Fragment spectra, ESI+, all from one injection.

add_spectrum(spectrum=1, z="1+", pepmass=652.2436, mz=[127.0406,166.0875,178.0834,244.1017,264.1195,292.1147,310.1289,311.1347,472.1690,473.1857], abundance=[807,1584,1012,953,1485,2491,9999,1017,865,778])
Ion C27H42NO17+, likely [M+H]+ of C27H41NO17; structure open. Elutes at 1.2 min.
Assigned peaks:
- 244.1017 C7H18NO8+
- 310.1289 C15H20NO6+
- 473.1857 C18H33O14+

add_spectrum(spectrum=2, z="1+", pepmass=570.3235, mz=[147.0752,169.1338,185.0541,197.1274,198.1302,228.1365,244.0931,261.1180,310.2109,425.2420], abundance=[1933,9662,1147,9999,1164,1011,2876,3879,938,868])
Ion C25H44N7O8+, likely [M+H]+ of C25H43N7O8; structure open. Elutes at 2.7 min.
Assigned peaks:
- 147.0752 C5H11N2O3+
- 169.1338 C9H17N2O+
- 185.0541 C7H9N2O4+
- 197.1274 C10H17N2O2+
- 261.1180 C9H17N4O5+
- 310.2109 C16H28N3O3+

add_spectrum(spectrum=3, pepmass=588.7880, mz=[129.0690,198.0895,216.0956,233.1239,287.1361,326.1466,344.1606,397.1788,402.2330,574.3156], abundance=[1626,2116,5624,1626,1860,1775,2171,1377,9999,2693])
No annotation. Elutes at 2.7 min.

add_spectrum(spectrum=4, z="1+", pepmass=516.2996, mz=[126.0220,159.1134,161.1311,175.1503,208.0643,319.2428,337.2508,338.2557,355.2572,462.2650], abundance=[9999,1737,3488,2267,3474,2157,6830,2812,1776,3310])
Ion formula C26H46NO7S+; adduct and structure open. Elutes at 4.2 min.
Ranked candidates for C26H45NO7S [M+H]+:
- 15% taurohyocholic acid, CC(CCC(=O)NCCS(=O)(=O)O)C1CCC2C3C(O)C(O)C4CC(O)CCC4(C)C3CCC12C
- 4% CC(CCC(=O)NCCS(=O)(=O)O)C1CCC2C3(O)CCC4CC(O)CCC4(C)C3CC(O)C12C
- 81% other
Assigned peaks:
- 126.0220 C2H8NO3S+
- 161.1311 C12H17+
- 175.1503 C10H23S+
- 319.2428 C21H35S+
- 337.2508 C24H33O+
- 462.2650 C26H40NO4S+

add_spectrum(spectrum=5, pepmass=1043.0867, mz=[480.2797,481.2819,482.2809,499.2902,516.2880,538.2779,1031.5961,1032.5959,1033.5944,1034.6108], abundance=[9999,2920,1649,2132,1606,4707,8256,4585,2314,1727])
Unassigned. Elutes at 4.3 min.

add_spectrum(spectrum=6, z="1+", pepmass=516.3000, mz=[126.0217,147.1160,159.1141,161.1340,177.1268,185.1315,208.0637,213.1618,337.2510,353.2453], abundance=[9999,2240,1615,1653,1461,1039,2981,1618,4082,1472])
Tentative: taurohyocholic acid (C26H45NO7S, [M+H]+), CC(CCC(=O)NCCS(=O)(=O)O)C1CCC2C3C(O)C(O)C4CC(O)CCC4(C)C3CCC12C, or a close isomer. Elutes at 4.4 min.
Assigned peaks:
- 126.0217 C2H8NO3S+
- 147.1160 C11H15+
- 177.1268 C12H17O+
- 185.1315 C14H17+
- 208.0637 C7H14NO4S+
- 337.2510 C24H33O+

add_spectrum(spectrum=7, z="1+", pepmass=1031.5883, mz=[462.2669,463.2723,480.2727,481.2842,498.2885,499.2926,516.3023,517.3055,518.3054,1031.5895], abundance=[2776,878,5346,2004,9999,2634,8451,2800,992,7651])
Ion formula C52H91N2O14S2+; adduct and structure open. Likely class: Steroids and steroid derivatives. Elutes at 4.6 min.

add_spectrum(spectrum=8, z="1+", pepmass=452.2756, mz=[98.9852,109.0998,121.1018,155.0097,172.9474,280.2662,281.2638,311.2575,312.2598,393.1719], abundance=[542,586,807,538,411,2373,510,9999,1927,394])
LPE 16:1, C21H42NO7P, [M+H]+; lysophosphatidylethanolamine by its class-specific fragments. Elutes at 6.2 min.
Assigned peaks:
- 109.0998 C8H13+
- 155.0097 C3H8O5P+
- 311.2575 C19H35O3+

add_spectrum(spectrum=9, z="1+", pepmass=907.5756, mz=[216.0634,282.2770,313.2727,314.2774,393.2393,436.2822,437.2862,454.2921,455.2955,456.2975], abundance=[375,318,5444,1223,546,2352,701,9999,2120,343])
Ion formula C42H89N2O14P2+; adduct and structure open. Elutes at 6.6 min.
Assigned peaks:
- 313.2727 C19H37O3+

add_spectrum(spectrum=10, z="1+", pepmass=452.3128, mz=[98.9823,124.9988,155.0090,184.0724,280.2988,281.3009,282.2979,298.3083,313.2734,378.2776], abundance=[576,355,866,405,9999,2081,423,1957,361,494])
Ion formula C22H47NO6P+; adduct and structure open. Elutes at 7.0 min.
Assigned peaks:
- 155.0090 C3H8O5P+
- 184.0724 C5H15NO4P+
- 280.2988 C19H38N+
- 298.3083 C19H40NO+

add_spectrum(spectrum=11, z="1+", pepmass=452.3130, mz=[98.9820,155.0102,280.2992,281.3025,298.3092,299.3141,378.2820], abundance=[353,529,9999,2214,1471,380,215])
Ion formula C22H47NO6P+; adduct and structure open. Elutes at 7.1 min.
Assigned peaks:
- 155.0102 C3H8O5P+
- 280.2992 C19H38N+
- 298.3092 C19H40NO+

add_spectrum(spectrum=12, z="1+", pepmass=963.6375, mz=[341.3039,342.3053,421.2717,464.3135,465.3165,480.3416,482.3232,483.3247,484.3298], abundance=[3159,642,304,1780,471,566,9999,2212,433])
Ion formula C46H97N2O14P2+; adduct and structure open. Elutes at 7.2 min.
Assigned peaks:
- 341.3039 C21H41O3+
- 480.3416 C24H51NO6P+

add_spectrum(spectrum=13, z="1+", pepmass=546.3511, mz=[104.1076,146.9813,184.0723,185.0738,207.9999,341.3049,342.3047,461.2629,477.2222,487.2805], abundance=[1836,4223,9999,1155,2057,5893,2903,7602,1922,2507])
Ion formula C26H54NNaO7P+; adduct and structure open. Elutes at 7.3 min.
Assigned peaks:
- 104.1076 C5H14NO+
- 146.9813 C2H5NaO4P+
- 341.3049 C21H41O3+
- 461.2629 C21H43NaO7P+

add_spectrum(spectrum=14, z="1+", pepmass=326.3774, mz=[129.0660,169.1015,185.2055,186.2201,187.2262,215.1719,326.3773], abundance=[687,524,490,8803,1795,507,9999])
Didecyl-dimethylammonium, CCCCCCCCCC[N+](C)(C)CCCCCCCCCC or a close isomer (C22H48N, [M]+). Elutes at 8.4 min.
Ranked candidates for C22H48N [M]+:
- 47% Didecyl-dimethylammonium, CCCCCCCCCC[N+](C)(C)CCCCCCCCCC
- 53% other
Assigned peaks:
- 186.2201 C12H28N+
- 326.3773 precursor

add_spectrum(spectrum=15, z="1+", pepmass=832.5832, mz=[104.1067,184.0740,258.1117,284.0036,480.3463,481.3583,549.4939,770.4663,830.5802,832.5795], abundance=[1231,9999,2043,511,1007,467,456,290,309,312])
Level 3: PC 40:7 | C48H82NO8P | [M+H]+. Elutes at 9.3 min.
Assigned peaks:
- 104.1067 C5H14NO+
- 184.0740 C12H10NO+
- 258.1117 C15H16NO3+
- 480.3463 C31H46NO3+
- 832.5795 precursor

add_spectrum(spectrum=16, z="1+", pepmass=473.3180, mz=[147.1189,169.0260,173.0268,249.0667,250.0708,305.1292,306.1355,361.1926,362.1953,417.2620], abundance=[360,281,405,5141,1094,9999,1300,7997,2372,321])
Ion C29H46O3P+, likely [M+H]+ of C29H45O3P; structure open. Likely class: Benzene and substituted derivatives. Elutes at 9.5 min.
Ranked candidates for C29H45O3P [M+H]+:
- 25% CC(C)(C)c1ccc(OP(C)(=O)Oc2ccc(C(C)(C)C)cc2C(C)(C)C)c(C(C)(C)C)c1
- 14% bis(2,4-ditert-butylphenyl) methyl phosphite, COP(Oc1ccc(C(C)(C)C)cc1C(C)(C)C)Oc1ccc(C(C)(C)C)cc1C(C)(C)C
- 11% Cc1cc(C(C)(C)C)c(OP(O)Oc2ccc(C(C)(C)C)cc2C(C)(C)C)c(C(C)(C)C)c1
- 50% other
Assigned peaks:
- 249.0667 C13H14O3P+
- 305.1292 C17H22O3P+
- 361.1926 C21H30O3P+

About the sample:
Organism or sample type: Mus musculus
Mass spectrometer: maXis
Study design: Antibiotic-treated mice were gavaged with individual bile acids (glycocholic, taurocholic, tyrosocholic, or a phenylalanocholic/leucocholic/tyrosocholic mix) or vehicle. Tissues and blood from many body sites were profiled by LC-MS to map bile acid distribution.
Run details: health: healthy; material: stomach; treatment: gavage of Tyrosocholic acid; extract: methanol-water (7:3); method: C18 reverse phase, ESI positive, maXis Impact HD; background: antibiotic treated (ampicillin, vancomycin, neomycin, metronidazole)
Data set: Antibiotic Mice All Tissue
MassIVE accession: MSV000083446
